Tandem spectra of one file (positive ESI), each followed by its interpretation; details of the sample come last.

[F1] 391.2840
1) 133.1007   79 = C10H13+
2) 147.1159   97 = C11H15+
3) 161.1325   94 = C12H17+
4) 207.1371   107 = C13H19O2+
5) 247.1686   83 = C16H23O2+
6) 261.1832   114 = C17H25O2+
7) 355.2623   503 = C24H35O2+ loss of 2 H2O
8) 356.2679   94
9) 373.2730   999 = C24H37O3+ loss of H2O
10) 374.2777   197
Result: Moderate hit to cholic acid, CC(CCC(=O)O)C1CCC2C3C(O)CC4CC(O)CCC4(C)C3CC(O)C12C; C24H40O5 as [M+H-H2O]+. The formula is firmer than the structure. Compound class: Lipids and lipid-like molecules / Steroids and steroid derivatives. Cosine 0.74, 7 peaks. tR 4.5 min.

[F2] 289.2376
1) 83.0854   93 = C6H11+
2) 97.1008   310 = C7H13+
3) 121.1016   100 = C9H13+
4) 147.1153   103
5) 217.1943   374 = C16H25+ loss of H8O4
6) 235.2045   289 = C16H27O+ loss of 3 H2O
7) 236.2036   121
8) 253.2160   999 = C16H29O2+ loss of 2 H2O
9) 254.2218   210
10) 271.2308   151
Result: The ion is C16H33O4+. tR 4.7 min.

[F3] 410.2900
1) 145.1009   153 = C11H13+
2) 173.1351   119
3) 215.1813   123 = C16H23+
4) 339.2283   277
5) 355.2600   238
6) 357.2412   999 = C23H33O3+ loss of 2 H2O + NH3
7) 373.2692   125
8) 375.2588   113
9) 393.2339   118
10) 410.2883   520 = precursor
Result: The ion is C23H40NO5+. tR 4.7 min.
Chance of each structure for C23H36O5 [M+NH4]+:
  CC(CCC(=O)O)C1CCC2C3C(O)CC4CC(O)CCC4(C)C3CC3OC312, p=7%
  CC12CCC(=O)CC1CC(O)C1C2CC(O)C2(C)C(CCCC(=O)O)CCC12, p=5%
  something else, p=88%

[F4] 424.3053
1) 245.1541   225
2) 253.1603   141
3) 335.2386   356 = C24H31O+ loss of H11NO4
4) 353.2472   999 = C24H33O2+ loss of H9NO3
5) 354.2504   176
6) 369.2447   131
7) 371.2554   295 = C24H35O3+ loss of 2 H2O + NH3
8) 372.2556   143 = C23H34NO3+ loss of CH8O2
9) 389.2682   494 = C24H37O4+ loss of H2O + NH3
10) 405.2668   190
Result: The ion is C24H42NO5+. Another ion of the same compound would help confirm this. tR 4.8 min.

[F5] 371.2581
1) 119.0864   72 = C9H11+
2) 145.1012   77 = C11H13+
3) 159.1169   82 = C12H15+
4) 173.1349   100
5) 183.1113   69
6) 229.1593   113 = C16H21O+
7) 261.1859   79 = C17H25O2+
8) 335.2366   108 = C24H31O+ loss of 2 H2O
9) 353.2472   288 = C24H33O2+ loss of H2O
10) 371.2578   999 = precursor
Result: The ion is C24H35O3+. May be an in-source fragment. tR 4.9 min.

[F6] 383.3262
1) 133.1016   62 = C10H13+
2) 135.1155   51
3) 232.1176   297
4) 233.1200   54
5) 348.2899   398 = C22H38NO2+ loss of H2O + NH3
6) 349.2874   46 = C21H37N2O2+ loss of CH6O
7) 365.3157   999 = C22H41N2O2+ loss of H2O
8) 366.3186   281
9) 381.3157   48
10) 383.3260   466 = precursor
Result: Ion C22H43N2O3+, likely [M+H]+ of C22H42N2O3; structure open. tR 4.9 min.

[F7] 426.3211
1) 85.0300   161
2) 249.1868   203 = C16H25O2+
3) 351.2183   138
4) 355.2624   757 = C24H35O2+ loss of H9NO3
5) 356.2678   166
6) 373.2750   999 = C24H37O3+ loss of 2 H2O + NH3
7) 374.2784   198
8) 391.2838   689 = C24H39O4+ loss of H2O + NH3
9) 392.2836   143
10) 426.3178   153 = precursor
Result: The ion is C24H44NO5+. Likely class: Steroids and steroid derivatives. tR 4.9 min.

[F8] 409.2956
1) 121.1006   180 = C9H13+
2) 147.1172   130 = C11H15+
3) 161.1304   149
4) 337.2502   480 = C24H33O+ loss of H8O4
5) 353.2463   131
6) 355.2633   999 = C24H35O2+ loss of 3 H2O
7) 356.2690   261
8) 373.2726   626 = C24H37O3+ loss of 2 H2O
9) 374.2745   154
10) 407.2929   244
Result: The ion is C24H41O5+. Likely class: Steroids and steroid derivatives. tR 5.0 min.
Chance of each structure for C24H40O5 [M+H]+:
  Muricholic acid, CC(CCC(=O)O)C1CCC2C3C(O)C(O)C4CC(O)CCC4(C)C3CCC12C, p=10%
  something else, p=90%

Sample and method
Source: Mus musculus
MS platform: Bruker impact HD (Q-TOF)
Preparation in this study: Untargeted LC-MS/MS on a Bruker impact HD Q-TOF of extracts from maternal and fetal tissues, serum, urine, feces and cecal content.
Material: cecum
Time: embryonic day 17.5
Dataset: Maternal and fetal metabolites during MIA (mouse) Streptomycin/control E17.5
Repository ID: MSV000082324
